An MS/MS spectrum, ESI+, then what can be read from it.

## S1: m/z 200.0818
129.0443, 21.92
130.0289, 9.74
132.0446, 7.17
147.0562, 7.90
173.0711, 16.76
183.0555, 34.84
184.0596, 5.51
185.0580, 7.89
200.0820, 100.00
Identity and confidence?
Ion C11H10N3O+, likely [M+H]+ of C11H9N3O; structure open. Observed at 259 s.
Peak assignments: 129.0443: C8H5N2+ (C3H5NO lost); 132.0446: C8H6NO+ (C3H4N2 lost); 173.0711: C10H9N2O+ (HCN lost); 183.0555: C11H7N2O+ (NH3 lost); 200.0820: C11H10N3O+ (precursor)

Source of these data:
Organism or sample type: Burkholderia cenocepacia
MS platform: impact II
Strain: J2315
Genotype: wild type
Method: positive mode, impact II
Medium: synthetic CF sputum medium (SCFM2)
Data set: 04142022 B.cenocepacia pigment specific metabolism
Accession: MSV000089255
